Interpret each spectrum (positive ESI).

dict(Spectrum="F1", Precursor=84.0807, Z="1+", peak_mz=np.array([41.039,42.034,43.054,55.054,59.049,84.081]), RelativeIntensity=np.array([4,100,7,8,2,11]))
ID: Main product ions: 55.054 C4H7+, 42.034 C2H4N+. Composition C5H10N+; not identified further. Possibly formed in the source. Retention time: 2.6 min. Energy setting: 30.

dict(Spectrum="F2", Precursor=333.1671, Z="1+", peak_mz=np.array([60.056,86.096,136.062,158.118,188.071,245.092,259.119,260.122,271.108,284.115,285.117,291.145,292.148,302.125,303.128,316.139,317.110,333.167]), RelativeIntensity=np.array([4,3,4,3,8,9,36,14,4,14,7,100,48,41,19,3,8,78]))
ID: No confident match or formula. Retention time: 2.6 min. Energy setting: 30.

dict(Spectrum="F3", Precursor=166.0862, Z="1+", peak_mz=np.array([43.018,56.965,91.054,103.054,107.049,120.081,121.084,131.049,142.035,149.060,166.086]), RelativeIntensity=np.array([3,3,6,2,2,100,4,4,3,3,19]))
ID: Assigned ions: 149.060 C9H9O2+, 131.049 C9H7O+, 120.081 C8H10N+, 107.049 C7H7O+, 103.054 C8H7+. Level 2: Phenylalanine | C9H11NO2 | [M+H]+ | C(N)(Cc1ccccc1)C(=O)O Regioisomers cannot be ruled out by MS2. Retention time: 2.6 min. Energy setting: 30.

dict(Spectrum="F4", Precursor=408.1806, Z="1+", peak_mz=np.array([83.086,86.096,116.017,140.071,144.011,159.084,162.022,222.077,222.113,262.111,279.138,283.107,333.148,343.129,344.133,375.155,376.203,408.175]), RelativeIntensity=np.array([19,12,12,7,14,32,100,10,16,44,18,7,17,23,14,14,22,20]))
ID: Peaks explained: 333.148 C14H25N2O5S+, 279.138 C11H23N2O4S+, 262.111 C11H20NO4S+, 162.022 C5H8NO3S+, 159.084 C8H15OS+, 83.086 C6H11+. C16H30N3O7S+; most likely C16H29N3O7S as [M+H]+. No structure assigned. Likely class: Carboxylic acids and derivatives. Retention time: 2.6 min. Energy setting: 30.
Ranked candidates for C16H29N3O7S [M+H]+: 30% CCCC(CCO)SCC(NC(=O)CCC(N)C(=O)O)C(=O)NCC(=O)O | 70% other

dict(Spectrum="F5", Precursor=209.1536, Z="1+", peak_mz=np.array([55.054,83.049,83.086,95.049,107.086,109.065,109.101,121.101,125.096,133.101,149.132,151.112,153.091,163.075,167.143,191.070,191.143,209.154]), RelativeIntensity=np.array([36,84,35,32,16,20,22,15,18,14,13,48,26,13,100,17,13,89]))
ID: Main product ions: 167.143 C11H19O+, 151.112 C10H15O+, 83.049 C5H7O+, 55.054 C4H7+. Composition C13H21O2+; not identified further. Retention time: 2.7 min. Energy setting: 30.

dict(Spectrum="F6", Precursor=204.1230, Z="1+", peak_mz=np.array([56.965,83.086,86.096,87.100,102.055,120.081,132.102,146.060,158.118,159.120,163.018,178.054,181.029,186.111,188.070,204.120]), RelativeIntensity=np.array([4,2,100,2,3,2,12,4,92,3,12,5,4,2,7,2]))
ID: Composition C9H18NO4+; not identified further. Retention time: 2.7 min. Energy setting: 30.

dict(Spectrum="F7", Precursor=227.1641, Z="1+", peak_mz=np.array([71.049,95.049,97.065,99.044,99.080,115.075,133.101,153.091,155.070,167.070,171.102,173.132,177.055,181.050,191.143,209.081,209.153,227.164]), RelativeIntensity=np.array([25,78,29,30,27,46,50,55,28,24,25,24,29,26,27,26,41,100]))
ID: Precursor ion composition C13H23O3+; no structure assigned. Retention time: 2.7 min. Energy setting: 30.

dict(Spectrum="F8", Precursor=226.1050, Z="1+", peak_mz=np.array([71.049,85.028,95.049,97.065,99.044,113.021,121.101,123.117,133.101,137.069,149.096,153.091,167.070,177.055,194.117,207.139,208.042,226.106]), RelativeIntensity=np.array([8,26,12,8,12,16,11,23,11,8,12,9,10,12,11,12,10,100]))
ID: C9H17NNaO4+; most likely C9H17NO4 as [M+Na]+. No structure assigned. This ion alone may not settle the call. Retention time: 2.7 min. Energy setting: 30.

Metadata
Organism or sample type: Medicago sativa (alfalfa silage)
Acquired on: Thermo Orbitrap Exploris 120
Treatment: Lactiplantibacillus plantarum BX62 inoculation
Material: alfalfa silage
Method: positive mode
Run details: factor: BX62 inoculation; sample source: BX62 Silage
Dataset: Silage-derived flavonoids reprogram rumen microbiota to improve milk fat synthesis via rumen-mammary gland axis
